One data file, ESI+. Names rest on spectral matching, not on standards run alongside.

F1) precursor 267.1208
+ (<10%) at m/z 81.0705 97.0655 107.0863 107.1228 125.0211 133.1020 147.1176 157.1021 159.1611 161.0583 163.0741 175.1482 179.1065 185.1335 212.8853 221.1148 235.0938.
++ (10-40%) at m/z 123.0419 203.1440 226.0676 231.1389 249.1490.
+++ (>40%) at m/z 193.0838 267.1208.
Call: Ion formula C12H20NaO5+; adduct and structure open. This ion alone may not settle the call. Estimated probability 0.93. Elutes at 4.3 min.

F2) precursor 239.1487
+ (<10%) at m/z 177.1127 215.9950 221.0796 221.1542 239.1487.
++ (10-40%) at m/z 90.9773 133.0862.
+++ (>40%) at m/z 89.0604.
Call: Fragment formulas: 177.1127 C8H17O4+, 133.0862 C6H13O3+, 89.0604 C4H9O2+. Ion formula C10H23O6+; adduct and structure open. May be an in-source fragment. Estimated probability 1.00. Elutes at 2.4 min.

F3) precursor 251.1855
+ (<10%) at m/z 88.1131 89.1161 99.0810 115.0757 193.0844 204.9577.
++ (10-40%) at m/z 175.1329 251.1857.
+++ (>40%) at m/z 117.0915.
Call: Main product ions: 175.1329 C9H19O3+, 117.0915 C6H13O2+, 115.0757 C6H11O2+, 99.0810 C6H11O+. Ion C12H27O5+, likely [M+H]+ of C12H26O5; structure open. Estimated probability 0.97. Elutes at 4.0 min.
Possible structures for C12H26O5 [M+H]+ (probability): CC(O)COCC(C)OC(C)COCC(C)O 0.29 | Tetrapropylene glycol, CC(O)COC(C)COC(C)COC(C)CO 0.18 | CC(O)COC(C)COCC(C)OCC(C)O 0.17 | 1-[2-[2-(2-hydroxypropoxy)propoxy]propoxy]propan-2-ol, CC(O)COCC(C)OCC(C)OCC(C)O 0.09 | 3-[3-[3-(3-hydroxypropoxy)propoxy]propoxy]propan-1-ol, OCCCOCCCOCCCOCCCO 0.09 | not listed 0.18

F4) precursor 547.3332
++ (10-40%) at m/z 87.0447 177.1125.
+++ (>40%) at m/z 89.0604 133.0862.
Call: Assigned ions: 133.0862 C6H13O3+, 89.0604 C4H9O2+. Ion formula C24H51O13+; adduct and structure open. Estimated probability 0.99. Elutes at 4.0 min.

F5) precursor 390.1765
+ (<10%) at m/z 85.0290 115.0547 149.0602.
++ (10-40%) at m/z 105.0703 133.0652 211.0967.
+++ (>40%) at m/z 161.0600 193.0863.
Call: Assigned ions: 193.0863 C11H13O3+, 161.0600 C10H9O2+. [M+NH4]+ of Syringin (C17H24O9); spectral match. COc1cc(C=CCO)cc(OC)c1OC1OC(CO)C(O)C(O)C1O Stereochemistry is not determined. Elutes at 3.0 min.

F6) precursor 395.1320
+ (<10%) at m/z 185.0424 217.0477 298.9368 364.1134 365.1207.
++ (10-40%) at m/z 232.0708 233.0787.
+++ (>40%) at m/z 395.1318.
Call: Fragments: 365.1207 C16H22NaO8+, 233.0787 C11H14NaO4+, 185.0424 C6H10NaO5+. C17H24O9, seen as [M+Na]+. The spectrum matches Syringin, COc1cc(C=CCO)cc(OC)c1OC1OC(CO)C(O)C(O)C1O (MSI level 2). A positional isomer or stereoisomer could give the same spectrum. Elutes at 3.0 min.

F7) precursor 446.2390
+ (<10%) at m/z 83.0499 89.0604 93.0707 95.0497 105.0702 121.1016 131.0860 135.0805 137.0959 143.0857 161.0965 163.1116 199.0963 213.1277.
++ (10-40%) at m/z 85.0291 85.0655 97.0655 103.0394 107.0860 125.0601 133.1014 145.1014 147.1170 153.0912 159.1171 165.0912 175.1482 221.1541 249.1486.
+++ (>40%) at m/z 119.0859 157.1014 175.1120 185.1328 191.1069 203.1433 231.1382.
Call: Peaks explained: 231.1382 C15H19O2+, 203.1433 C14H19O+, 157.1014 C12H13+. Ion C21H36NO9+, likely [M+NH4]+ of C21H32O9; structure open. Estimated probability 0.99. Elutes at 3.6 min.

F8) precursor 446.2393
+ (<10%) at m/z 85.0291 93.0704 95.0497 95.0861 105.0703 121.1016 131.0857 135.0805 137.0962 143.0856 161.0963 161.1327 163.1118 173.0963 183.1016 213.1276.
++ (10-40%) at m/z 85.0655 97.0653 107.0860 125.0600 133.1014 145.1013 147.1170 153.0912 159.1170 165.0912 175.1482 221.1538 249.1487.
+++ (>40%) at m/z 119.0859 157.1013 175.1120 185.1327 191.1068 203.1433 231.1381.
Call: Fragments: 203.1433 C14H19O+, 157.1013 C12H13+. Ion C21H36NO9+, likely [M+NH4]+ of C21H32O9; structure open. Estimated probability 0.99. Elutes at 3.0 min.

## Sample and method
Organism: Mus musculus
MS platform: Q Exactive
Preparation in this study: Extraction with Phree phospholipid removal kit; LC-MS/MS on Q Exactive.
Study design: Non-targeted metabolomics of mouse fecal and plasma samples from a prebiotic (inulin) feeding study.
This injection: extract: Phree phospholipid removal kit; treatment: inulin prebiotic
Title: Plasma and Fecal Samples
